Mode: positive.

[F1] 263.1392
m/z: 263.139 | I: 55 = C14H19N2O3+ (precursor)
m/z: 246.096 | I: 5
m/z: 245.092 | I: 13
m/z: 217.134 | I: 4
m/z: 217.097 | I: 8 = C12H13N2O2+ (C2H6O lost)
m/z: 203.082 | I: 6 = C11H11N2O2+ (C3H8O lost)
m/z: 198.132 | I: 6
m/z: 197.129 | I: 6 = C10H17N2O2+ (C4H2O lost)
m/z: 189.074 | I: 7
m/z: 188.071 | I: 100 = C11H10NO2+ (C3H9NO lost)
m/z: 166.087 | I: 4 = C9H12NO2+ (C5H7NO lost)
m/z: 146.060 | I: 25 = C9H8NO+
m/z: 144.081 | I: 4 = C10H10N+
m/z: 132.081 | I: 7 = C9H10N+
The ion is C14H19N2O3+. Estimated probability 1.00. Eluted at 77 s.

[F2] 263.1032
m/z: 263.103 | I: 4 = C13H15N2O4+ (precursor)
m/z: 246.096 | I: 8
m/z: 245.092 | I: 100 = C13H13N2O3+ (H2O lost)
m/z: 219.077 | I: 7 = C11H11N2O3+ (C2H4O lost)
m/z: 204.085 | I: 3
m/z: 203.082 | I: 62 = C11H11N2O2+ (C2H4O2 lost)
m/z: 188.071 | I: 6 = C11H10NO2+ (C2H5NO2 lost)
m/z: 175.087 | I: 25 = C10H11N2O+ (C3H4O3 lost)
m/z: 166.087 | I: 3
m/z: 158.060 | I: 4 = C10H8NO+
m/z: 157.076 | I: 4 = C10H9N2+
m/z: 130.065 | I: 11 = C9H8N+
m/z: 120.081 | I: 8
m/z: 116.071 | I: 8 = C5H10NO2+
The ion is C13H15N2O4+. Likely class: Carboxylic acids and derivatives. Estimated probability 1.00. Eluted at 111 s.

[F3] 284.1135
m/z: 284.113 | I: 5 = C13H18NO6+ (precursor)
m/z: 266.103 | I: 25 = C13H16NO5+ (H2O lost)
m/z: 243.134 | I: 4
m/z: 239.111 | I: 4
m/z: 238.108 | I: 63 = C12H16NO4+ (CH2O2 lost)
m/z: 220.097 | I: 24 = C12H14NO3+ (CH2O2 + H2O lost)
m/z: 197.129 | I: 11
m/z: 166.087 | I: 37 = C9H12NO2+
m/z: 132.102 | I: 2
m/z: 121.084 | I: 4
m/z: 120.081 | I: 100
m/z: 118.050 | I: 41 = C4H8NO3+
Ion C13H18NO6+, likely [M+H]+ of C13H17NO6; structure open. Likely class: Carboxylic acids and derivatives. Estimated probability 0.99. Eluted at 123 s.
Possible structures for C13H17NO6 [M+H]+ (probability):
  13% O=C(O)C(Cc1ccccc1)NC(=O)C(O)C(O)CO (in silico)
  87% something else

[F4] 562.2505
m/z: 526.230 | I: 20 = C26H32N5O7+ (2 H2O lost)
m/z: 478.209 | I: 12
m/z: 443.213 | I: 7
m/z: 442.209 | I: 53
m/z: 415.194 | I: 7
m/z: 382.188 | I: 9 = C20H24N5O3+
m/z: 364.178 | I: 6 = C20H22N5O2+
m/z: 277.130 | I: 13 = C13H17N4O3+
m/z: 264.143 | I: 8
m/z: 263.139 | I: 100 = C14H19N2O3+
m/z: 254.114 | I: 7 = C11H16N3O4+
m/z: 235.119 | I: 7 = C11H15N4O2+
m/z: 152.082 | I: 16 = C7H10N3O+
m/z: 110.071 | I: 7 = C5H8N3+
Ion C26H36N5O9+, likely [M+H]+ of C26H35N5O9; structure open. Likely class: Carboxylic acids and derivatives. Estimated probability 1.00. Eluted at 123 s.

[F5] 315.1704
m/z: 315.171 | I: 39 = C18H23N2O3+ (precursor)
m/z: 297.160 | I: 3
m/z: 275.139 | I: 100 = C15H19N2O3+ (C3H4 lost)
m/z: 270.149 | I: 6 = C17H20NO2+ (CH3NO lost)
m/z: 252.139 | I: 17 = C17H18NO+ (CH5NO2 lost)
m/z: 251.154 | I: 5 = C17H19N2+ (CH2O2 + H2O lost)
m/z: 224.144 | I: 6 = C16H18N+ (C2H5NO3 lost)
m/z: 197.129 | I: 3
m/z: 186.092 | I: 10 = C12H12NO+
m/z: 178.086 | I: 3
m/z: 169.134 | I: 6 = C9H17N2O+
m/z: 168.081 | I: 3
m/z: 132.102 | I: 5 = C6H14NO2+
m/z: 130.086 | I: 4 = C6H12NO2+
The ion is C18H23N2O3+. Estimated probability 0.94. Eluted at 129 s.

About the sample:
Source: Rhodococcus sp. OK302
Acquired on: Q Exactive
Extract: methanol-water (1:1)
Strain: Rhodococcus sp. OK302
Method: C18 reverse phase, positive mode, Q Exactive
Medium: R2A
Material: culture supernatant
Dataset: Populus trees 153 microbial isolates
